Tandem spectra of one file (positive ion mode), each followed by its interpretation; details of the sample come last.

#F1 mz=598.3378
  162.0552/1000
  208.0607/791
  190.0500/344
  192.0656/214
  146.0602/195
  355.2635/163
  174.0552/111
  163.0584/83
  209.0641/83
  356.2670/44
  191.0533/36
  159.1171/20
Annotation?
Unassigned. Retention 278 s.

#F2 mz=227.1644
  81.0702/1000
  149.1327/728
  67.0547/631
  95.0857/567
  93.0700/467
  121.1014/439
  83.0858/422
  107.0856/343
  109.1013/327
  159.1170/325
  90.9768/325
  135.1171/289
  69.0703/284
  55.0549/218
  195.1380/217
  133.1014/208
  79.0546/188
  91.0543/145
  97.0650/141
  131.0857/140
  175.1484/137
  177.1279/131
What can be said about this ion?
Level 3: related to the [M+H-H2O]+ ion of Dodecanedioic acid, O=C(O)CCCCCCCCCCC(=O)O, with +CH2 (+14.0157 Da). That gives C13H23O3+. The scaffold is a hypothesis. Retention 279 s.
Peaks: 159.1170: C12H15+ (loss of CH8O3); 149.1327: C11H17+ (loss of C2H6O3); 135.1171: C10H15+ (loss of C3H8O3); 133.1014: C10H13+ (loss of C3H10O3); 131.0857: C10H11+ (loss of C3H12O3); 109.1013: C8H13+ (loss of C5H10O3); 107.0856: C8H11+ (loss of C5H12O3); 97.0650: C6H9O+ (loss of C7H14O2); 95.0857: C7H11+ (loss of C6H12O3); 93.0700: C7H9+ (loss of C6H14O3); 91.0543: C7H7+ (loss of C6H16O3); 83.0858: C6H11+ (loss of C7H12O3); 81.0702: C6H9+ (loss of C7H14O3); 79.0546: C6H7+ (loss of C7H16O3); 69.0703: C5H9+ (loss of C8H14O3); 67.0547: C5H7+ (loss of C8H16O3); 55.0549: C4H7+ (loss of C9H16O3)

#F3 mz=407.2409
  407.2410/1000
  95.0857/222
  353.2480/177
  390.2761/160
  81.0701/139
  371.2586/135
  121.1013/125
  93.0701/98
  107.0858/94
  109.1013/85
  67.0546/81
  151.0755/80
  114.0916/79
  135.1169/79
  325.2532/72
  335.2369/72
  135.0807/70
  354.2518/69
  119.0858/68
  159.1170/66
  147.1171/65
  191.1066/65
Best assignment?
Likely formula C21H36O6 ([M+Na]+, ion C21H36NaO6+). This ion alone may not settle the call. Confidence 0.92. Retention 283 s.
Peaks: 407.2410: precursor; 191.1066: C12H15O2+; 159.1170: C12H15+; 151.0755: C9H11O2+; 147.1171: C11H15+; 135.1169: C10H15+; 135.0807: C9H11O+; 119.0858: C9H11+; 109.1013: C8H13+; 107.0858: C8H11+; 95.0857: C7H11+; 93.0701: C7H9+; 81.0701: C6H9+; 67.0546: C5H7+

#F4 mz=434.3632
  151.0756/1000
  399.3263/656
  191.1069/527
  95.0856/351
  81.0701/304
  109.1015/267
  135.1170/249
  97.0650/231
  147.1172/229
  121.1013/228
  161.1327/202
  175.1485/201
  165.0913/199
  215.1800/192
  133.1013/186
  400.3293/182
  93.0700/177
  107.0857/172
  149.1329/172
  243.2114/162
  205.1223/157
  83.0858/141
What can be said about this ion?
The ion is C27H48NO3+. Likely class: Steroids and steroid derivatives. Confidence 1.00. Retention 283 s.
Peaks: 399.3263: C27H43O2+ (loss of H2O + NH3); 243.2114: C18H27+ (loss of C9H21NO3); 215.1800: C16H23+; 205.1223: C13H17O2+; 191.1069: C12H15O2+; 175.1485: C13H19+; 165.0913: C10H13O2+; 161.1327: C12H17+; 151.0756: C9H11O2+; 149.1329: C11H17+; 147.1172: C11H15+; 135.1170: C10H15+; 133.1013: C10H13+; 109.1015: C8H13+; 107.0857: C8H11+; 97.0650: C6H9O+; 95.0856: C7H11+; 93.0700: C7H9+; 83.0858: C6H11+; 81.0701: C6H9+

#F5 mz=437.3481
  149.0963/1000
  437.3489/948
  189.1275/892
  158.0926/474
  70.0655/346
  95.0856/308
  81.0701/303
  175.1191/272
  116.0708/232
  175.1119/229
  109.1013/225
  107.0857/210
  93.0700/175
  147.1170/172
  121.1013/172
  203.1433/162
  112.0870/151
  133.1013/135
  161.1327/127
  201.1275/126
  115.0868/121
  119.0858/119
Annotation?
Tentative: FA 18:2 amide of arginine (C24H44N4O3, [M+H]+). Class: N-acyl amide. Retention 285 s.
Peaks: 437.3489: precursor; 189.1275: C13H17O+; 175.1191: C6H15N4O2+; 158.0926: C6H12N3O2+; 149.0963: C10H13O+; 147.1170: C11H15+; 133.1013: C10H13+; 119.0858: C9H11+; 116.0708: C5H10NO2+; 115.0868: C5H11N2O+; 112.0870: C5H10N3+; 109.1013: C8H13+; 107.0857: C8H11+; 95.0856: C7H11+; 93.0700: C7H9+; 81.0701: C6H9+; 70.0655: C4H8N+

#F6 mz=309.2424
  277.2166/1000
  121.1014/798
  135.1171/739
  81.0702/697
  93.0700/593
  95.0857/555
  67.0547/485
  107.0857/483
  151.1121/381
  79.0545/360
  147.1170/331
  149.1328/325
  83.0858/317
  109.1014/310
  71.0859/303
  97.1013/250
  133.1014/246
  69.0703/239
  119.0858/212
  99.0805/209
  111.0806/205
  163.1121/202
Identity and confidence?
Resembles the [M+H-H2O]+ spectrum of FA 18:1;O methyl ester (m/z 295.2632); the precursor differs by +O -H2. Ion formula C19H33O3+. Most simply CH2 oxidized to a carbonyl, position undetermined. The scaffold is a hypothesis. Retention 290 s.
Peaks: 277.2166: C18H29O2+ (loss of CH4O); 163.1121: C11H15O+ (loss of C8H18O2); 151.1121: C10H15O+ (loss of C9H18O2); 149.1328: C11H17+ (loss of C8H16O3); 147.1170: C11H15+ (loss of C8H18O3); 135.1171: C10H15+ (loss of C9H18O3); 133.1014: C10H13+ (loss of C9H20O3); 119.0858: C9H11+ (loss of C10H22O3); 111.0806: C7H11O+ (loss of C12H22O2); 109.1014: C8H13+; 107.0857: C8H11+; 99.0805: C6H11O+; 97.1013: C7H13+; 95.0857: C7H11+; 93.0700: C7H9+; 83.0858: C6H11+; 81.0702: C6H9+; 79.0545: C6H7+; 71.0859: C5H11+; 69.0703: C5H9+; 67.0547: C5H7+

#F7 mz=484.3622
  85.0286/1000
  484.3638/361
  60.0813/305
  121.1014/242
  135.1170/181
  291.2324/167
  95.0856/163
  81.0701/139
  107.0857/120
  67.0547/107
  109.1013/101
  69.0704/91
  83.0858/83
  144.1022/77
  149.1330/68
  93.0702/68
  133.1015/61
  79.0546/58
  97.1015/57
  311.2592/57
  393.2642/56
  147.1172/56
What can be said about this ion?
Level 3: CAR 20:2;O2 | C27H49NO6 | [M+H]+. Only the carbons, unsaturation and extra oxygens of the chain are known. Retention 295 s.
Peaks: 484.3638: precursor; 311.2592: C19H35O3+ (loss of C8H15NO3); 291.2324: C19H31O2+ (loss of C8H19NO4); 149.1330: C11H17+; 147.1172: C11H15+; 144.1022: C7H14NO2+; 135.1170: C10H15+; 133.1015: C10H13+; 109.1013: C8H13+; 107.0857: C8H11+; 97.1015: C7H13+; 95.0856: C7H11+; 93.0702: C7H9+; 85.0286: C4H5O2+; 83.0858: C6H11+; 81.0701: C6H9+; 79.0546: C6H7+; 69.0704: C5H9+; 67.0547: C5H7+; 60.0813: C3H10N+

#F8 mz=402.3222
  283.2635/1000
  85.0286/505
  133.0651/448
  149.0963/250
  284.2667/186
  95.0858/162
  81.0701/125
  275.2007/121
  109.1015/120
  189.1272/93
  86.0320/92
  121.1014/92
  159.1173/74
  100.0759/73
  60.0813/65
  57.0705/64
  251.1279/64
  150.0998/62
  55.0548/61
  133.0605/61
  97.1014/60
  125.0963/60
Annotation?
Fragments are those of a acylcarnitine. Mass fits CAR 15:0;O, C22H43NO5, as [M+H]+. Retention 318 s.
Peaks: 283.2635: C18H35O2+ (loss of C4H9NO3); 189.1272: C13H17O+; 159.1173: C12H15+; 149.0963: C10H13O+; 133.0651: C9H9O+; 125.0963: C8H13O+; 109.1015: C8H13+; 100.0759: C5H10NO+; 97.1014: C7H13+; 95.0858: C7H11+; 85.0286: C4H5O2+; 81.0701: C6H9+; 60.0813: C3H10N+; 57.0705: C4H9+; 55.0548: C4H7+

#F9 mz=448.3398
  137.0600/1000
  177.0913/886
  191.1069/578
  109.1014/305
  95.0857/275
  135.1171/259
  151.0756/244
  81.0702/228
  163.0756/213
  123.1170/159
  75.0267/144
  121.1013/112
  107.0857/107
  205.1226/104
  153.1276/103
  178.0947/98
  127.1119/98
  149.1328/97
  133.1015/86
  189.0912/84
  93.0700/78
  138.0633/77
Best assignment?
The ion is C25H47NNaO4+. Likely class: Fatty Acyls. This ion alone may not settle the call. Confidence 0.94. Retention 328 s.
Peaks: 205.1226: C13H17O2+; 191.1069: C12H15O2+; 189.0912: C12H13O2+; 177.0913: C11H13O2+; 163.0756: C10H11O2+; 153.1276: C10H17O+; 151.0756: C9H11O2+; 149.1328: C11H17+; 137.0600: C8H9O2+; 135.1171: C10H15+; 133.1015: C10H13+; 127.1119: C8H15O+; 123.1170: C9H15+; 109.1014: C8H13+; 107.0857: C8H11+; 95.0857: C7H11+; 93.0700: C7H9+; 81.0702: C6H9+

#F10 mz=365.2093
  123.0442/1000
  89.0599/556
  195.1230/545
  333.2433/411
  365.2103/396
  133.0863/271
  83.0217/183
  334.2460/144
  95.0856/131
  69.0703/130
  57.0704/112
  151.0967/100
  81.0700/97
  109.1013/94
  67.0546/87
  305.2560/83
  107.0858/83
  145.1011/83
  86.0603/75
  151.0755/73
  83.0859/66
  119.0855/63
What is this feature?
The ion is C19H34KO4+. This ion alone may not settle the call. Confidence 0.91. Retention 330 s.
Peaks: 365.2103: precursor; 151.0967: C6H15O4+; 151.0755: C9H11O2+; 145.1011: C11H13+; 123.0442: C7H7O2+; 119.0855: C9H11+; 109.1013: C8H13+; 107.0858: C8H11+; 95.0856: C7H11+; 83.0859: C6H11+; 81.0700: C6H9+; 69.0703: C5H9+; 67.0546: C5H7+; 57.0704: C4H9+

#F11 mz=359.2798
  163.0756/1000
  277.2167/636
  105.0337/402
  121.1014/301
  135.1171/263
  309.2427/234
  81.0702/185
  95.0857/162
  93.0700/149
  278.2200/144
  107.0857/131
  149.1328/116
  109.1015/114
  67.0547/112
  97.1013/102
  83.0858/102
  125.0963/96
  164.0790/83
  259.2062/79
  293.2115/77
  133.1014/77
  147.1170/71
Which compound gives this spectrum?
Likely formula C20H38O5 ([M+H]+, ion C20H39O5+). Likely class: Fatty Acyls. Confidence 0.93. Retention 336 s.
Peaks: 309.2427: C19H33O3+ (loss of CH6O2); 293.2115: C18H29O3+ (loss of C2H10O2); 277.2167: C18H29O2+ (loss of C2H10O3); 259.2062: C18H27O+ (loss of C2H12O4); 163.0756: C10H11O2+ (loss of C10H28O3); 149.1328: C11H17+; 147.1170: C11H15+; 135.1171: C10H15+; 133.1014: C10H13+; 125.0963: C8H13O+; 109.1015: C8H13+; 107.0857: C8H11+; 105.0337: C7H5O+; 97.1013: C7H13+; 95.0857: C7H11+; 93.0700: C7H9+; 83.0858: C6H11+; 81.0702: C6H9+; 67.0547: C5H7+

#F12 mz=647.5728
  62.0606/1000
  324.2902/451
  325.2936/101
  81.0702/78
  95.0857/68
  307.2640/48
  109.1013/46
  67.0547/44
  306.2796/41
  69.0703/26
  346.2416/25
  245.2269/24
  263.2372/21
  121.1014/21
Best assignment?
The ion is C40H75N2O4+. Confidence 0.94. Retention 346 s.
Peaks: 324.2902: C20H38NO2+; 307.2640: C20H35O2+; 306.2796: C20H36NO+; 109.1013: C8H13+; 95.0857: C7H11+; 81.0702: C6H9+; 67.0547: C5H7+; 62.0606: C2H8NO+

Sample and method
Organism: Mus musculus
Acquired on: Q Exactive
Sample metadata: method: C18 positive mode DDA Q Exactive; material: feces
Data set: Maternal Infant Mouse Antibiotics
Accession: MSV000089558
